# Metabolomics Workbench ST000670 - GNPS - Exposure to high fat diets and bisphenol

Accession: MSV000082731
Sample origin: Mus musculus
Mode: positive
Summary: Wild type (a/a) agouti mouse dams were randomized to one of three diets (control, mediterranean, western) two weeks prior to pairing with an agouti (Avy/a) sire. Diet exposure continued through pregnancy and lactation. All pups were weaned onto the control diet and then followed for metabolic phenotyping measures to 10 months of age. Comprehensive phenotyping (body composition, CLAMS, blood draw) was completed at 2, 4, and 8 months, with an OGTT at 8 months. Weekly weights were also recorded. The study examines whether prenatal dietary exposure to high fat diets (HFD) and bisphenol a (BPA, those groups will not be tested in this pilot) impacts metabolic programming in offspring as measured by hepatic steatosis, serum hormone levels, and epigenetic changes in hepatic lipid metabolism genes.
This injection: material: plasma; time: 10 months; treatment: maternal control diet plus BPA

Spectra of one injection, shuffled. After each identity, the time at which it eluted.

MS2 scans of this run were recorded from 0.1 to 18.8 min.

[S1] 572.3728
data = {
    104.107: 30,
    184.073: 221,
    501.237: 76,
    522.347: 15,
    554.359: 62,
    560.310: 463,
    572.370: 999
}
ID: lysophosphatidylcholine; LPC 22:4; C30H54NO7P; [M+H]+. It comes off at 1.83 min.
Fragment ions: m/z 104.107 C5H14NO+ | m/z 184.073 C5H15NO4P+ | m/z 554.359 C30H53NO6P+ (loss of H2O) | m/z 572.370 C30H55NO7P+ (precursor)

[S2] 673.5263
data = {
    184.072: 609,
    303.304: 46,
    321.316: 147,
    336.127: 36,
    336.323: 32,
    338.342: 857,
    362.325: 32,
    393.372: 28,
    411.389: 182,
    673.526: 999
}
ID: Fragments are those of a sphingomyelin. Mass fits SM 32:2;O2, C37H73N2O6P, as [M+H]+. Only the total of carbons and double bonds is known. It comes off at 4.58 min.
Fragment ions: m/z 184.072 C5H15NO4P+ | m/z 303.304 C22H39+ | m/z 321.316 C22H41O+ | m/z 338.342 C22H44NO+ | m/z 673.526 C37H74N2O6P+ (precursor)

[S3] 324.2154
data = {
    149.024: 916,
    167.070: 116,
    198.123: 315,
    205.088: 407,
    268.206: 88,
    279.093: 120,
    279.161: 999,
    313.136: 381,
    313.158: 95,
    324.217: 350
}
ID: The ion is C18H30NO4+. (p = 0.98). It comes off at 1.13 min.
Fragment ions: m/z 149.024 C8H5O3+ (loss of C10H25NO) | m/z 167.070 C9H11O3+ (loss of C9H19NO) | m/z 279.161 C16H23O4+ (loss of C2H7N) | m/z 324.217 C18H30NO4+ (precursor)

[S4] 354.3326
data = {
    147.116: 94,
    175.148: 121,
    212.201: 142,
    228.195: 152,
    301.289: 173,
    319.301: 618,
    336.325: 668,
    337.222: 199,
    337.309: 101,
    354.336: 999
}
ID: The ion is C22H44NO2+. (p = 1.00). It comes off at 2.76 min.
Fragment ions: m/z 147.116 C11H15+ | m/z 175.148 C13H19+ (loss of C9H25NO2) | m/z 212.201 C13H26NO+ (loss of C9H18O) | m/z 228.195 C13H26NO2+ (loss of C9H18) | m/z 301.289 C22H37+ (loss of 2 H2O + NH3) | m/z 319.301 C22H39O+ (loss of H2O + NH3) | m/z 336.325 C22H42NO+ (loss of H2O) | m/z 337.309 C22H41O2+ (loss of NH3) | m/z 354.336 C22H44NO2+ (precursor)

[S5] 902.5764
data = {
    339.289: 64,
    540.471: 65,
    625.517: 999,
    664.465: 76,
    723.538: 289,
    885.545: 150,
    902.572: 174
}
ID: Fragments are those of a phosphatidylinositol. Mass fits PI 38:5, C47H81O13P, as [M+NH4]+. Only the total of carbons and double bonds is known. It comes off at 5.37 min.
Fragment ions: m/z 339.289 C21H39O3+ | m/z 885.545 C47H82O13P+ (loss of NH3) | m/z 902.572 C47H85NO13P+ (precursor)

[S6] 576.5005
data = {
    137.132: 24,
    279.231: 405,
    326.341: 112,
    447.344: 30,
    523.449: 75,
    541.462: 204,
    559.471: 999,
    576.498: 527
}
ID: Likely formula C36H62O4 ([M+NH4]+, ion C36H66NO4+). Likely class: Fatty Acyls. (p = 0.97). It comes off at 4.42 min.
Fragment ions: m/z 279.231 C18H31O2+ | m/z 326.341 C21H44NO+ | m/z 523.449 C36H59O2+ (loss of 2 H2O + NH3) | m/z 541.462 C36H61O3+ (loss of H2O + NH3) | m/z 559.471 C36H63O4+ (loss of NH3) | m/z 576.498 C36H66NO4+ (precursor)

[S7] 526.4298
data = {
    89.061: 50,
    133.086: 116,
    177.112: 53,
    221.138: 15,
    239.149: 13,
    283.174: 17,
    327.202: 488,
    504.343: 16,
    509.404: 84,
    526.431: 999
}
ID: Likely formula C27H56O8 ([M+NH4]+, ion C27H60NO8+). Likely class: Organooxygen compounds. (p = 0.92). It comes off at 2.00 min.
Fragment ions: m/z 327.202 C14H31O8+ (loss of C13H29N) | m/z 509.404 C27H57O8+ (loss of NH3) | m/z 526.431 C27H60NO8+ (precursor)

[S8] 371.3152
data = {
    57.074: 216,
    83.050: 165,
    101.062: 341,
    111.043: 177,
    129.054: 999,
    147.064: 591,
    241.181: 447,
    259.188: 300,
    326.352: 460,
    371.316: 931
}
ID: Likely formula C22H42O4 ([M+H]+, ion C22H43O4+). Likely class: Fatty Acyls. (p = 0.96). It comes off at 4.23 min.
Fragment ions: m/z 83.050 C5H7O+ | m/z 111.043 C6H7O2+ | m/z 129.054 C6H9O3+ | m/z 241.181 C14H25O3+ (loss of C8H18O) | m/z 259.188 C14H27O4+ (loss of C8H16) | m/z 371.316 C22H43O4+ (precursor)
Possible structures for C22H42O4 [M+H]+ (probability): 0.30 Di(2-ethylhexyl) adipate, CCCCC(CC)COC(=O)CCCCC(=O)OCC(CC)CCCC | 0.11 Dioctyl adipate, CCCCCCCCOC(=O)CCCCC(=O)OCCCCCCCC | 0.59 other

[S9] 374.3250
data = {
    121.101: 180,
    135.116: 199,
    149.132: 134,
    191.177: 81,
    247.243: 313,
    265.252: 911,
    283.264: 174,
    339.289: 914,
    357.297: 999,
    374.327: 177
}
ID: The ion is C21H44NO4+. Likely class: Glycerolipids. (p = 1.00). It comes off at 2.93 min.
Fragment ions: m/z 121.101 C9H13+ | m/z 135.116 C10H15+ | m/z 149.132 C11H17+ | m/z 247.243 C18H31+ (loss of C3H13NO4) | m/z 265.252 C18H33O+ (loss of C3H11NO3) | m/z 283.264 C18H35O2+ (loss of C3H9NO2) | m/z 339.289 C21H39O3+ (loss of H2O + NH3) | m/z 357.297 C21H41O4+ (loss of NH3) | m/z 374.327 C21H44NO4+ (precursor)

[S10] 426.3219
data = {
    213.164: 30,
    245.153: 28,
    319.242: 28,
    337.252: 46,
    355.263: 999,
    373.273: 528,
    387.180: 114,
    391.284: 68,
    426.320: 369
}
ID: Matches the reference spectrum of cholic acid. Formula C24H40O5, ion [M+NH4]+, structure CC(CCC(=O)O)C1CCC2C3C(O)CC4CC(O)CCC4(C)C3CC(O)C12C. Regioisomers cannot be ruled out by MS2. Belongs to Lipids and lipid-like molecules > Steroids and steroid derivatives. It comes off at 0.51 min.
Fragment ions: m/z 213.164 C16H21+ | m/z 337.252 C24H33O+ (loss of H11NO4) | m/z 355.263 C24H35O2+ (loss of H9NO3) | m/z 373.273 C24H37O3+ (loss of 2 H2O + NH3) | m/z 391.284 C24H39O4+ (loss of H2O + NH3) | m/z 426.320 C24H44NO5+ (precursor)

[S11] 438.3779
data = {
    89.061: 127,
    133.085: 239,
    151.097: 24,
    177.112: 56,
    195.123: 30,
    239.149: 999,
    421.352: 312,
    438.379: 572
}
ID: Likely formula C23H48O6 ([M+NH4]+, ion C23H52NO6+). Likely class: Organooxygen compounds. (p = 0.98). It comes off at 2.15 min.
Fragment ions: m/z 239.149 C10H23O6+ (loss of C13H29N) | m/z 421.352 C23H49O6+ (loss of NH3) | m/z 438.379 C23H52NO6+ (precursor)
Possible structures for C23H48O6 [M+NH4]+ (probability): 0.20 2-[2-[2-[2-(2-tridecoxyethoxy)ethoxy]ethoxy]ethoxy]ethanol, CCCCCCCCCCCCCOCCOCCOCCOCCOCCO | 0.08 CCCCCCCCCCCC(C)OCCOCCOCCOCCOCCO (in silico) | 0.03 CC(C)CC(C)CCCC(C)CCOCCOCCOCCOCCOCCO | 0.69 other

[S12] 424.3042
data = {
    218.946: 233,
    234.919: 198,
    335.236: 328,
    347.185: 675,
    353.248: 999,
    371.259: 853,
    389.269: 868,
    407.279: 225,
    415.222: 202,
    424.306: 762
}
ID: The ion is C24H42NO5+. Likely class: Steroids and steroid derivatives. (p = 0.97). It comes off at 0.47 min.
Fragment ions: m/z 335.236 C24H31O+ (loss of H11NO4) | m/z 353.248 C24H33O2+ (loss of H9NO3) | m/z 371.259 C24H35O3+ (loss of 2 H2O + NH3) | m/z 389.269 C24H37O4+ (loss of H2O + NH3) | m/z 407.279 C24H39O5+ (loss of NH3) | m/z 424.306 C24H42NO5+ (precursor)
Possible structures for C24H38O5 [M+NH4]+ (probability): 0.17 7-Ketodeoxycholic acid, CC(CCC(=O)O)C1CCC2C3C(=O)CC4CC(O)CCC4(C)C3CC(O)C12C | 0.08 3beta,7alpha,12alpha-Trihydroxychol-5-en-24-oic Acid, CC(CCC(=O)O)C1CCC2C3C(O)C=C4CC(O)CCC4(C)C3CC(O)C12C | 0.75 other

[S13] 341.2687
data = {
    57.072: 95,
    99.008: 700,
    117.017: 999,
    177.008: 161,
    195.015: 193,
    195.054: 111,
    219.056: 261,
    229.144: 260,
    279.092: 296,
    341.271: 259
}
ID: Likely formula C20H36O4 ([M+H]+, ion C20H37O4+). Likely class: Fatty Acyls. (p = 0.98). It comes off at 3.49 min.
Fragment ions: m/z 99.008 C4H3O3+ | m/z 117.017 C4H5O4+ | m/z 229.144 C12H21O4+ (loss of C8H16) | m/z 341.271 C20H37O4+ (precursor)
Possible structures for C20H36O4 [M+H]+ (probability): 0.26 Bis(2-ethylhexyl), CCCCC(CC)COC(=O)C=CC(=O)OCC(CC)CCCC | 0.08 2-Butenedioic acid (2Z)-, dioctyl ester, CCCCCCCCOC(=O)C=CC(=O)OCCCCCCCC | 0.07 bis(2,4,4-trimethylpentyl) (E)-but-2-enedioate, CC(COC(=O)C=CC(=O)OCC(C)CC(C)(C)C)CC(C)(C)C | 0.07 1-O-pentyl 4-O-undecyl (Z)-but-2-enedioate, CCCCCCCCCCCOC(=O)C=CC(=O)OCCCCC | 0.05 bis(6-methylheptyl) (Z)-but-2-enedioate, CC(C)CCCCCOC(=O)C=CC(=O)OCCCCCC(C)C | 0.47 other

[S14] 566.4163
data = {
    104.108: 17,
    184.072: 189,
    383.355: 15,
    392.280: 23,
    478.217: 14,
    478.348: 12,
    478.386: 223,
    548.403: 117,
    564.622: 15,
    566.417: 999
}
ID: Level 3: LPC 21:0 | C29H60NO7P | [M+H]+. It comes off at 3.86 min.
Fragment ions: m/z 104.108 C5H14NO+ | m/z 184.072 C5H15NO4P+ | m/z 478.348 C28H49NO3P+ (loss of CH12O4) | m/z 548.403 C29H59NO6P+ (loss of H2O) | m/z 566.417 C29H61NO7P+ (precursor)

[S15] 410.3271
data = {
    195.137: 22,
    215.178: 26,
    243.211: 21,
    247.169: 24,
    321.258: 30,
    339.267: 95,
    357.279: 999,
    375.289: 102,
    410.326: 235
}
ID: [M+NH4]+ of C24H40O4: ChenoDeoxyCholic acid, CC(CCC(=O)O)C1CCC2C3C(O)CC4CC(O)CCC4(C)C3CCC12C, or an isomer much like it. Likely class: Steroids and steroid derivatives. (p = 0.96). It comes off at 0.62 min.
Fragment ions: m/z 339.267 C24H35O+ (loss of H9NO3) | m/z 357.279 C24H37O2+ (loss of 2 H2O + NH3) | m/z 375.289 C24H39O3+ (loss of H2O + NH3) | m/z 410.326 C24H44NO4+ (precursor)
Possible structures for C24H40O4 [M+NH4]+ (probability): 0.30 Deoxycholic acid, CC(CCC(=O)O)C1CCC2C3CCC4CC(O)CCC4(C)C3CC(O)C12C | 0.11 ChenoDeoxyCholic acid, CC(CCC(=O)O)C1CCC2C3C(O)CC4CC(O)CCC4(C)C3CCC12C | 0.09 Hyodeoxycholic acid, CC(CCC(=O)O)C1CCC2C3CC(O)C4CC(O)CCC4(C)C3CCC12C | 0.05 11beta,12beta-Dihydroxy-5beta-cholan-24-oic Acid, CC(CCC(=O)O)C1CCC2C3CCC4CCCCC4(C)C3C(O)C(O)C12C | 0.05 CC(CCC(=O)O)C1CCC2C3CCC4CC(O)CCC4(C)C3C(O)CC12C | 0.40 other

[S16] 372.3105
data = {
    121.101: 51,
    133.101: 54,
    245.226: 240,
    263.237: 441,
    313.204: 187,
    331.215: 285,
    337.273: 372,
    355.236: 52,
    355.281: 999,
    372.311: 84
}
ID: Lipid MG 18:2 (C21H38O4, [M+NH4]+); chains and positions are not fixed. (p = 0.93). It comes off at 2.24 min.
Fragment ions: m/z 121.101 C9H13+ | m/z 133.101 C10H13+ | m/z 245.226 C18H29+ (loss of C3H13NO4) | m/z 263.237 C18H31O+ (loss of C3H11NO3) | m/z 337.273 C21H37O3+ (loss of H2O + NH3) | m/z 355.281 C21H39O4+ (loss of NH3) | m/z 372.311 C21H42NO4+ (precursor)

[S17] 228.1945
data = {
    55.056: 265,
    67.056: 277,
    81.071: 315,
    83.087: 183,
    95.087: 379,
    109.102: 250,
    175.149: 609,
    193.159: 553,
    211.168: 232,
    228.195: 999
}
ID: The ion is C13H26NO2+. Likely class: Fatty Acyls. (p = 1.00). It comes off at 0.54 min.
Fragment ions: m/z 81.071 C6H9+ (loss of C7H17NO2) | m/z 83.087 C6H11+ (loss of C7H15NO2) | m/z 95.087 C7H11+ (loss of C6H15NO2) | m/z 109.102 C8H13+ (loss of C5H13NO2) | m/z 175.149 C13H19+ (loss of 2 H2O + NH3) | m/z 193.159 C13H21O+ (loss of H2O + NH3) | m/z 211.168 C13H23O2+ (loss of NH3) | m/z 228.195 C13H26NO2+ (precursor)

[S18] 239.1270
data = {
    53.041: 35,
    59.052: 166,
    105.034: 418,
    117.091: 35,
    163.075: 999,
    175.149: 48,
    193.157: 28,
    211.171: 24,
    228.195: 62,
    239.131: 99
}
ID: Likely formula C13H18O4 ([M+H]+, ion C13H19O4+). Likely class: Benzene and substituted derivatives. (p = 0.93). It comes off at 0.54 min.
Fragment ions: m/z 105.034 C7H5O+ (loss of C6H14O3) | m/z 163.075 C10H11O2+ (loss of C3H8O2)
Possible structures for C13H18O4 [M+H]+ (probability): 0.09 1-(2-hydroxypropoxy)propan-2-yl benzoate, CC(O)COCC(C)OC(=O)c1ccccc1 | 0.04 3-(3-hydroxypropoxy)propyl benzoate, O=C(OCCCOCCCO)c1ccccc1 | 0.87 other

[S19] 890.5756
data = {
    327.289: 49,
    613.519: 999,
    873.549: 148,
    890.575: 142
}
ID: Likely formula C46H81O13P ([M+NH4]+, ion C46H85NO13P+). Likely class: Glycerophospholipids. (p = 0.99). It comes off at 5.54 min.
Fragment ions: m/z 327.289 C20H39O3+ | m/z 613.519 C40H69O4+ | m/z 873.549 C46H82O13P+ (loss of NH3) | m/z 890.575 C46H85NO13P+ (precursor)

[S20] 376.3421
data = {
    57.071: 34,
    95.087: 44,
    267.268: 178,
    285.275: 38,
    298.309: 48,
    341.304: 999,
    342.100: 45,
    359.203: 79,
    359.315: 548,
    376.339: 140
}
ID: Likely formula C21H42O4 ([M+NH4]+, ion C21H46NO4+). Likely class: Glycerolipids. (p = 0.99). It comes off at 3.76 min.
Fragment ions: m/z 267.268 C18H35O+ (loss of C3H11NO3) | m/z 298.309 C19H40NO+ (loss of C2H6O3) | m/z 341.304 C21H41O3+ (loss of H2O + NH3) | m/z 359.315 C21H43O4+ (loss of NH3) | m/z 376.339 C21H46NO4+ (precursor)

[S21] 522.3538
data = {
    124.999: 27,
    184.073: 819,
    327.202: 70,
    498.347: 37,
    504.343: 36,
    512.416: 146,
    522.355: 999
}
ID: The ion is C26H53NO7P+. Likely class: Glycerophospholipids. (p = 1.00). It comes off at 1.61 min.
Fragment ions: m/z 184.073 C5H15NO4P+ | m/z 504.343 C26H51NO6P+ (loss of H2O) | m/z 522.355 C26H53NO7P+ (precursor)

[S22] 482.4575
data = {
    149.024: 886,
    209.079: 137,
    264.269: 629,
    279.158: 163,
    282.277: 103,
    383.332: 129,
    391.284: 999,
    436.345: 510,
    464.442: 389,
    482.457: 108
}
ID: Cer 18:1;O2/12:0, C30H59NO3, [M+H]+; ceramide by its class-specific fragments. Double-bond positions are not determined. It comes off at 5.56 min.
Fragment ions: m/z 264.269 C18H34N+ | m/z 282.277 C18H36NO+ | m/z 464.442 C30H58NO2+ (loss of H2O) | m/z 482.457 C30H60NO3+ (precursor)

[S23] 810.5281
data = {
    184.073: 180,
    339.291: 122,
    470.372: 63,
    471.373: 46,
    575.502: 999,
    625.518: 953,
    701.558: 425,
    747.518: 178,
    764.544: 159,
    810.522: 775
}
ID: [M+H]+ of PS 38:5, C44H76NO10P (rule-based lipid annotation). Sum composition; the individual chains are not resolved. It comes off at 5.49 min.
Fragment ions: m/z 470.372 C27H53NO3P+ | m/z 575.502 C37H67O4+ | m/z 810.522 C44H77NO10P+ (precursor)

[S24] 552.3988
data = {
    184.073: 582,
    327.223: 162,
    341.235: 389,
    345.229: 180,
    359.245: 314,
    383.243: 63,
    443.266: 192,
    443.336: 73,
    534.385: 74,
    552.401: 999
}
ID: [M+H]+ of LPC 20:0, C28H58NO7P (rule-based lipid annotation). Branching and the place of the chain on the backbone are not determined. It comes off at 3.20 min.
Fragment ions: m/z 184.073 C5H15NO4P+ | m/z 552.401 C28H59NO7P+ (precursor)

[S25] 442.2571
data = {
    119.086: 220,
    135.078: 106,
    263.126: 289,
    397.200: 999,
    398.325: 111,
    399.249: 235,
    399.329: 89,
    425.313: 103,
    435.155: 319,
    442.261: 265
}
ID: The ion is C26H36NO5+. Possibly formed in the source. (p = 0.90). It comes off at 1.19 min.
Fragment ions: m/z 119.086 C9H11+ | m/z 263.126 C15H19O4+ (loss of C11H17NO) | m/z 397.200 C24H29O5+ (loss of C2H7N) | m/z 399.249 C25H35O4+ (loss of HNCO) | m/z 442.261 C26H36NO5+ (precursor)

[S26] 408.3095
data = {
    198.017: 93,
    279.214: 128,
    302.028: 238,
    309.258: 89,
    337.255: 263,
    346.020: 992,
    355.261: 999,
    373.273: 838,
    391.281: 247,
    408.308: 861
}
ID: The ion is C24H42NO4+. Likely class: Steroids and steroid derivatives. (p = 0.97). It comes off at 0.58 min.
Fragment ions: m/z 309.258 C23H33+ (loss of CH9NO4) | m/z 337.255 C24H33O+ (loss of H9NO3) | m/z 355.261 C24H35O2+ (loss of 2 H2O + NH3) | m/z 373.273 C24H37O3+ (loss of H2O + NH3) | m/z 391.281 C24H39O4+ (loss of NH3) | m/z 408.308 C24H42NO4+ (precursor)
Possible structures for C24H38O4 [M+NH4]+ (probability): 0.26 3a,7k-chenodeoxy-cholic-acid, CC(CCC(=O)O)C1CCC2C3C(=O)CC4CC(O)CCC4(C)C3CCC12C | 0.05 CC(CCC(=O)O)C1CCC2C3CC(=O)C4CC(O)CCC4(C)C3CCC12C | 0.04 7beta-Hydroxy-12-oxo-5beta-cholan-24-oic Acid, CC(CCC(=O)O)C1CCC2C3C(O)CC4CCCCC4(C)C3CC(=O)C12C | 0.04 12-Ketolithocholic acid, CC(CCC(=O)O)C1CCC2C3CCC4CC(O)CCC4(C)C3CC(=O)C12C | 0.61 other

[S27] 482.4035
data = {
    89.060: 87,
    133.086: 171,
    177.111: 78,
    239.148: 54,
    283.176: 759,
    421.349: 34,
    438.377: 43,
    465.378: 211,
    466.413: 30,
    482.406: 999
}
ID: Likely formula C25H52O7 ([M+NH4]+, ion C25H56NO7+). Likely class: Organooxygen compounds. (p = 0.94). It comes off at 2.15 min.
Fragment ions: m/z 239.148 C10H23O6+ | m/z 283.176 C12H27O7+ (loss of C13H29N) | m/z 421.349 C23H49O6+ (loss of C2H7NO) | m/z 465.378 C25H53O7+ (loss of NH3) | m/z 482.406 C25H56NO7+ (precursor)
Possible structures for C25H52O7 [M+NH4]+ (probability): 0.22 CCCCCCCCCCCCCOCCOCCOCCOCCOCCOCCO | 0.10 CCCCCCCCCCCC(C)OCCOCCOCCOCCOCCOCCO (in silico) | 0.68 other
